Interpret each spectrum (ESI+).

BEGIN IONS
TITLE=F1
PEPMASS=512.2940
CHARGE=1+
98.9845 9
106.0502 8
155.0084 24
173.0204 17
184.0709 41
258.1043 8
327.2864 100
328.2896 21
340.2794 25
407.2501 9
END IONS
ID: Ion formula C23H47NO9P+; adduct and structure open. Class: Glycerophospholipids. Observed at 6.2 min.
Peaks: 98.9845 H4O4P+; 106.0502 C3H8NO3+; 173.0204 C3H10O6P+; 327.2864 C20H39O3+

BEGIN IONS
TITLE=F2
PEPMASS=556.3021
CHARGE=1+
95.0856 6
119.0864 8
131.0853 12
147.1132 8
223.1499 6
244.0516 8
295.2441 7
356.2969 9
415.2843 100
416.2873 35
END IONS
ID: Ion formula C28H47NO8P+; adduct and structure open. Class: Glycerophospholipids. Observed at 6.3 min.
Peaks: 95.0856 C7H11+; 119.0864 C9H11+; 131.0853 C10H11+; 356.2969 C24H38NO+; 415.2843 C26H39O4+

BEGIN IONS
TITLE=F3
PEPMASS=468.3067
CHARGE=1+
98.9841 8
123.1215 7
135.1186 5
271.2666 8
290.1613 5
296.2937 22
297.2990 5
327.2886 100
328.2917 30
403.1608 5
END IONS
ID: [M+H]+ of LPE 17:0, C22H46NO7P (rule-based lipid annotation). Observed at 6.3 min.
Peaks: 98.9841 H4O4P+; 296.2937 C19H38NO+; 327.2886 C20H39O3+

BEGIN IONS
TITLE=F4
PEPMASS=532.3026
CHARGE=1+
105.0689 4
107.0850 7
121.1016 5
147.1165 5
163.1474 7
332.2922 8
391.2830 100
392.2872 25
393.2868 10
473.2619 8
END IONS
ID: Ion formula C26H47NO8P+; adduct and structure open. Class: Glycerophospholipids. Observed at 6.3 min.
Peaks: 105.0689 C8H9+; 107.0850 C8H11+; 121.1016 C9H13+; 147.1165 C11H15+; 163.1474 C12H19+; 391.2830 C24H39O4+; 473.2619 C24H42O7P+ (C2H5NO lost)

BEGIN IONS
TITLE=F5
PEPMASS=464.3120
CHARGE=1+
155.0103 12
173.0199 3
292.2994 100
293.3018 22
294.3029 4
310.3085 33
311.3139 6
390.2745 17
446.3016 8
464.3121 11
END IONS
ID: Level 3: C23H46NO6P | [M+H]+ | LPE O-18:2 or isomer. Class: ether lysophosphatidylethanolamine. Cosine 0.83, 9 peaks. Observed at 6.3 min.
Peaks: 155.0103 C3H8O5P+; 173.0199 C3H10O6P+; 292.2994 C20H38N+; 310.3085 C20H40NO+; 390.2745 C20H41NO4P+ (C3H6O2 lost); 446.3016 C23H45NO5P+ (H2O lost); 464.3121 C23H47NO6P+ (precursor)

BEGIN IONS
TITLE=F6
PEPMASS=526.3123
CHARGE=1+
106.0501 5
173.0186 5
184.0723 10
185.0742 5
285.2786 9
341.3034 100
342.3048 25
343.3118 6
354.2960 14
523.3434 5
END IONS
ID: Ion formula C24H49NO9P+; adduct and structure open. Class: Glycerophospholipids. Observed at 6.4 min.
Peaks: 106.0501 C3H8NO3+; 184.0723 C5H15NO4P+; 285.2786 C18H37O2+; 341.3034 C21H41O3+

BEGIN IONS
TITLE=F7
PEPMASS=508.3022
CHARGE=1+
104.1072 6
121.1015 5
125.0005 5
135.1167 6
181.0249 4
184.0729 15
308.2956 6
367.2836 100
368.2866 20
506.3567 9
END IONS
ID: Ion formula C24H47NO8P+; adduct and structure open. Class: Glycerophospholipids. Observed at 6.5 min.
Peaks: 104.1072 C5H14NO+; 121.1015 C9H13+; 125.0005 C2H6O4P+; 135.1167 C10H15+; 181.0249 C5H10O5P+; 184.0729 C5H15NO4P+; 308.2956 C20H38NO+; 367.2836 C22H39O4+

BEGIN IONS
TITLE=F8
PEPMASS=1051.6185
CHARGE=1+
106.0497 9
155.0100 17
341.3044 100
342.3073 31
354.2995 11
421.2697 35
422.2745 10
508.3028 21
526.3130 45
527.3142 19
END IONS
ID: Ion formula C48H97N2O18P2+; adduct and structure open. Class: Glycerophospholipids. Observed at 6.6 min.
Peaks: 106.0497 C3H8NO3+; 155.0100 C3H8O5P+; 341.3044 C21H41O3+; 354.2995 C21H40NO3+

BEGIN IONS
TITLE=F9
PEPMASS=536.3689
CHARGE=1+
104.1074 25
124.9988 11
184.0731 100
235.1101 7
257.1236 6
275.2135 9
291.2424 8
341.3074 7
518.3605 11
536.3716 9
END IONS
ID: Fragments are those of a lysophosphatidylcholine. Mass fits LPC 19:1, C27H54NO7P, as [M+H]+. Observed at 6.6 min.
Peaks: 104.1074 C5H14NO+; 124.9988 C2H6O4P+; 184.0731 C5H15NO4P+; 518.3605 C27H53NO6P+ (H2O lost); 536.3716 C27H55NO7P+ (precursor)

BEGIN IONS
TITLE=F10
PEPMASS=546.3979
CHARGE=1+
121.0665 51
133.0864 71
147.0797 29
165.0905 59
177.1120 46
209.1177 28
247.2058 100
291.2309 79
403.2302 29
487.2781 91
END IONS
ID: Ion formula C29H56NO8+; adduct and structure open. Observed at 6.8 min.
Peaks: 147.0797 C10H11O+; 165.0905 C10H13O2+; 209.1177 C12H17O3+; 247.2058 C17H27O+; 291.2309 C19H31O2+; 403.2302 C20H35O8+

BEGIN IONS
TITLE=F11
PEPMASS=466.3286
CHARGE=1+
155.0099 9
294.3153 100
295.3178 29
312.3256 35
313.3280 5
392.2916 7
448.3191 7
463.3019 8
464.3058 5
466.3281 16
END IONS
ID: Likely formula C23H48NO6P ([M+H]+, ion C23H49NO6P+). Class: Glycerophospholipids. Observed at 7.0 min.
Peaks: 155.0099 C3H8O5P+; 294.3153 C20H40N+; 312.3256 C20H42NO+; 392.2916 C20H43NO4P+ (C3H6O2 lost); 448.3191 C23H47NO5P+ (H2O lost); 466.3281 C23H49NO6P+ (precursor)
Structure candidates for C23H48NO6P [M+H]+, most likely first: CCCCCCCCC=CCCCCCCCCNCCOP(=O)(O)OCC(O)CO (in silico) 0.09; none of these 0.91

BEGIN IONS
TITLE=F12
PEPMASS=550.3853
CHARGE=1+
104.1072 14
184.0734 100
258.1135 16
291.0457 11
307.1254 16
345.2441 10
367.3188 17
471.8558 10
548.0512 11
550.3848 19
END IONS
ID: [M+H]+ of LPC 20:1, C28H56NO7P (rule-based lipid annotation). Observed at 7.1 min.
Peaks: 104.1072 C5H14NO+; 184.0734 C5H15NO4P+; 367.3188 C23H43O3+; 550.3848 C28H57NO7P+ (precursor)

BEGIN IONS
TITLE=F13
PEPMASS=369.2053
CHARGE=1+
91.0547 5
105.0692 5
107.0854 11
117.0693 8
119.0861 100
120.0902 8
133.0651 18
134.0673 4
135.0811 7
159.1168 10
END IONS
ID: Ion formula C23H29O4+; adduct and structure open. Class: Benzene and substituted derivatives. Observed at 7.3 min.
Peaks: 91.0547 C7H7+; 105.0692 C8H9+; 107.0854 C8H11+; 117.0693 C9H9+; 119.0861 C9H11+; 133.0651 C9H9O+; 135.0811 C9H11O+; 159.1168 C12H15+
Structure candidates for C23H28O4 [M+H]+, most likely first: Cc1ccc(C2OCC3(CO2)COC(c2ccc(C)cc2C)OC3)c(C)c1 0.06; Cc1cc(C)cc(C2OCC3(CO2)COC(c2cc(C)cc(C)c2)OC3)c1 0.05; Cc1ccc(C2OCC3(CO2)COC(c2ccc(C)c(C)c2)OC3)cc1C (in silico) 0.05; Cc1ccc(C)c(C2OCC3(CO2)COC(c2cc(C)ccc2C)OC3)c1 0.04; Cc1cccc(C)c1C1OCC2(CO1)COC(c1c(C)cccc1C)OC2 0.03; none of these 0.77

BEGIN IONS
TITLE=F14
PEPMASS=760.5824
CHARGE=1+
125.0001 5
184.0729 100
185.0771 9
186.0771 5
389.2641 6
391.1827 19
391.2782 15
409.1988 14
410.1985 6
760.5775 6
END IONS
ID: Level 3: PC 34:1 | C42H82NO8P | [M+H]+. Observed at 7.3 min.
Peaks: 125.0001 C2H6O4P+; 184.0729 C5H15NO4P+; 760.5775 C42H83NO8P+ (precursor)

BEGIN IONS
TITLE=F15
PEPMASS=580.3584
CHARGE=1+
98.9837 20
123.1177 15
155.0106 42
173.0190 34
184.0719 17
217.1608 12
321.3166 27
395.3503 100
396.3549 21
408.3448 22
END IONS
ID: Ion formula C28H55NO9P+; adduct and structure open. Class: Glycerophospholipids. Observed at 7.7 min.
Peaks: 98.9837 H4O4P+; 123.1177 C9H15+; 155.0106 C3H8O5P+; 184.0719 C5H15NO4P+; 321.3166 C22H41O+; 395.3503 C25H47O3+; 408.3448 C25H46NO3+

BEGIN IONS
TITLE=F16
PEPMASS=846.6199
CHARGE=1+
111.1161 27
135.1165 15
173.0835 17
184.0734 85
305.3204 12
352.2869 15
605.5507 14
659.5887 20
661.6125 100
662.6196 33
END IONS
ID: PS 40:1, C46H88NO10P, [M+H]+; phosphatidylserine by its class-specific fragments. Observed at 8.1 min.
Peaks: 111.1161 C8H15+; 135.1165 C10H15+; 173.0835 C11H11NO+•; 305.3204 C22H41+; 352.2869 C21H38NO3+; 605.5507 C39H73O4+; 661.6125 C43H81O4+; 662.6196 C39H85NO4P+

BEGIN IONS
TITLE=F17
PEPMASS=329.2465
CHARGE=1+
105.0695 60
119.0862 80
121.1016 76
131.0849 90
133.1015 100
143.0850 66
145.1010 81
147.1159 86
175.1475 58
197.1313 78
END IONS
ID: Ion formula C22H33O2+; adduct and structure open. Observed at 8.5 min.
Peaks: 105.0695 C8H9+; 119.0862 C9H11+; 121.1016 C9H13+; 131.0849 C10H11+; 133.1015 C10H13+; 143.0850 C11H11+; 145.1010 C11H13+; 147.1159 C11H15+; 175.1475 C13H19+; 197.1313 C15H17+

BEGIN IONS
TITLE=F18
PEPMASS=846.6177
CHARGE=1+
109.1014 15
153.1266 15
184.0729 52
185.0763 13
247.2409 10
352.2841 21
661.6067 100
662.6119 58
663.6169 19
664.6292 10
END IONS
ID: Lipid: PS 40:1 (C46H88NO10P, [M+H]+). Observed at 8.8 min.
Peaks: 109.1014 C8H13+; 153.1266 C10H17O+; 247.2409 C18H31+; 352.2841 C21H38NO3+

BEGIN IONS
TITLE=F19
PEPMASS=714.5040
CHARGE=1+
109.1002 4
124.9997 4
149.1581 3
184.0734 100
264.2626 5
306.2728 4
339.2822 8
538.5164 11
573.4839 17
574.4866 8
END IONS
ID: Ion formula C39H73NO8P+; adduct and structure open. Class: Glycerophospholipids. Observed at 11.3 min.
Peaks: 109.1002 C8H13+; 124.9997 C2H6O4P+; 184.0734 C5H15NO4P+; 538.5164 C34H68NO3+; 573.4839 C37H65O4+

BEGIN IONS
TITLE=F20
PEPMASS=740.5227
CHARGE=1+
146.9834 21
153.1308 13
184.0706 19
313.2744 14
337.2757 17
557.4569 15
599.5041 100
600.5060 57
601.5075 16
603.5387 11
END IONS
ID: Ion formula C41H75NO8P+; adduct and structure open. Class: Glycerophospholipids. Observed at 11.5 min.
Peaks: 146.9834 C4H4O4P+; 313.2744 C19H37O3+; 557.4569 C36H61O4+; 599.5041 C39H67O4+; 600.5060 C35H71NO4P+

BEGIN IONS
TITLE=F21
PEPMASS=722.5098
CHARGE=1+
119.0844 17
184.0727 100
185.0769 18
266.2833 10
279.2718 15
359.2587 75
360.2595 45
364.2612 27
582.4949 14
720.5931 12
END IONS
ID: Ion formula C41H73NO7P+; adduct and structure open. Class: Glycerophospholipids. Observed at 11.7 min.
Peaks: 119.0844 C9H11+; 184.0727 C5H15NO4P+; 266.2833 C18H36N+; 359.2587 C23H35O3+

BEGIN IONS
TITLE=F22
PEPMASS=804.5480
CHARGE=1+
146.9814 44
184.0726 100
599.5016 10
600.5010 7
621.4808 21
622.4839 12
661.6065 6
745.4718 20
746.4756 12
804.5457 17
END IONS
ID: Ion formula C44H80NNaO8P+; adduct and structure open. Class: Glycerophospholipids. Observed at 11.7 min.
Peaks: 146.9814 C2H5NaO4P+; 600.5010 C38H66NO4+; 745.4718 C41H71NaO8P+ (C3H9N lost); 746.4756 C40H70NNaO8P+ (C4H10 lost); 804.5457 C44H80NNaO8P+ (precursor)

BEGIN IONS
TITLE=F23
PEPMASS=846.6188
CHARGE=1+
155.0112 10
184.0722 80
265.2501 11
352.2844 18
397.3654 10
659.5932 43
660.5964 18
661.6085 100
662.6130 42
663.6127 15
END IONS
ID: Likely formula C46H88NO10P ([M+H]+, ion C46H89NO10P+). Class: Glycerophospholipids. Observed at 11.7 min.
Peaks: 155.0112 C3H8O5P+; 184.0722 C5H15NO4P+; 265.2501 C18H33O+; 352.2844 C21H38NO3+; 397.3654 C25H49O3+

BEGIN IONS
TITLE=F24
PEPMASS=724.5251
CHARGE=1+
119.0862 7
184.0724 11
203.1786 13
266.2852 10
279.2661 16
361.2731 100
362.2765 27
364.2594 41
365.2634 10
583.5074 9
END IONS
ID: Ion formula C41H75NO7P+; adduct and structure open. Class: Glycerophospholipids. Observed at 12.2 min.
Peaks: 119.0862 C9H11+; 184.0724 C5H15NO4P+; 203.1786 C15H23+; 266.2852 C18H36N+; 279.2661 C19H35O+; 361.2731 C23H37O3+; 364.2594 C18H39NO4P+; 583.5074 C39H67O3+

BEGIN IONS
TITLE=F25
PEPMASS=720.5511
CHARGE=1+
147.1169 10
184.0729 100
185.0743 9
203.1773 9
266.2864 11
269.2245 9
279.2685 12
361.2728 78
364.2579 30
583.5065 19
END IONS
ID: [M+H]+ of PC 31:0, C39H78NO8P (rule-based lipid annotation). Sum composition; the individual chains are not resolved. Observed at 12.2 min.
Peaks: 147.1169 C11H15+; 184.0729 C5H15NO4P+; 269.2245 C20H29+; 279.2685 C19H35O+; 361.2728 C23H37O3+; 364.2579 C18H39NO4P+

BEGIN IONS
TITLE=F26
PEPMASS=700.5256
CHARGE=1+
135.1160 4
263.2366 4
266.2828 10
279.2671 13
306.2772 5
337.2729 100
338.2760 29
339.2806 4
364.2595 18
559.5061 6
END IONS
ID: Likely formula C39H74NO7P ([M+H]+, ion C39H75NO7P+). Class: Glycerophospholipids. Observed at 12.3 min.
Peaks: 135.1160 C10H15+; 263.2366 C18H31O+; 266.2828 C18H36N+; 279.2671 C19H35O+; 306.2772 C20H36NO+; 337.2729 C21H37O3+; 364.2595 C18H39NO4P+; 559.5061 C37H67O3+

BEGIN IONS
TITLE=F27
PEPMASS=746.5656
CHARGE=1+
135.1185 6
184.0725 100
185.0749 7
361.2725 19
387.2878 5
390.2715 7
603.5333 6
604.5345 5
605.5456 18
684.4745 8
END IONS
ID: Ion formula C41H81NO8P+; adduct and structure open. Class: Glycerophospholipids. Observed at 12.4 min.
Peaks: 184.0725 C5H15NO4P+; 361.2725 C23H37O3+; 387.2878 C25H39O3+; 603.5333 C39H71O4+; 605.5456 C39H73O4+

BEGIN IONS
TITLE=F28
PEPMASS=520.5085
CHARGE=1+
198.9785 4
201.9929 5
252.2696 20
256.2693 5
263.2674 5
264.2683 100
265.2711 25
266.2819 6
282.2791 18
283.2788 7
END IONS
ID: ceramide; Cer 18:1;O2/16:0; C34H67NO3; [M+H-H2O]+. Observed at 12.8 min.
Peaks: 252.2696 C17H34N+; 264.2683 C18H34N+; 266.2819 C18H36N+; 282.2791 C18H36NO+

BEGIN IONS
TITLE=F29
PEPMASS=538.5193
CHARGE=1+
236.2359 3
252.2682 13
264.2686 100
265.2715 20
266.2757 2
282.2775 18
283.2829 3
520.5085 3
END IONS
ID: Fragments are those of a ceramide. Mass fits Cer 18:1;O2/16:0, C34H67NO3, as [M+H]+. Observed at 12.8 min.
Peaks: 252.2682 C17H34N+; 264.2686 C18H34N+; 282.2775 C18H36NO+

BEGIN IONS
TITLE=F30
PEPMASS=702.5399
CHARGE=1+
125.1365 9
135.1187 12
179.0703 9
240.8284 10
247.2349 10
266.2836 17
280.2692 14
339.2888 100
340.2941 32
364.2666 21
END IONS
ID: Ion formula C39H77NO7P+; adduct and structure open. Class: Glycerophospholipids. Observed at 13.0 min.
Peaks: 179.0703 C10H11O3+; 266.2836 C18H36N+; 339.2888 C21H39O3+

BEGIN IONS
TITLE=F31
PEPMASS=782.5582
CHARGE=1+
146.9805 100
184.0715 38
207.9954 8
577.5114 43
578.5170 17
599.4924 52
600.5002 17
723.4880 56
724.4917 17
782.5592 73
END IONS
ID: Lipid PC 34:1 (C42H82NO8P, [M+Na]+); chains and positions are not fixed. Observed at 16.3 min.
Peaks: 146.9805 C2H5NaO4P+; 723.4880 C39H73NaO8P+ (C3H9N lost); 782.5592 C42H82NNaO8P+ (precursor)

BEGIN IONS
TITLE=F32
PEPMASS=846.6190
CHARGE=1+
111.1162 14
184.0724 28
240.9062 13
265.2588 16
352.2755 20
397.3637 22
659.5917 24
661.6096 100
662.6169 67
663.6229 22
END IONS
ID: Likely formula C46H88NO10P ([M+H]+, ion C46H89NO10P+). Class: Glycerophospholipids. Observed at 16.4 min.
Peaks: 111.1162 C8H15+; 184.0724 C5H15NO4P+; 661.6096 C43H81O4+; 662.6169 C39H85NO4P+

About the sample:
Organism or sample type: Homo sapiens
Acquired on: maXis
Sample: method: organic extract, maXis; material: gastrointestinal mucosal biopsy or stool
Study: Human dataset
Repository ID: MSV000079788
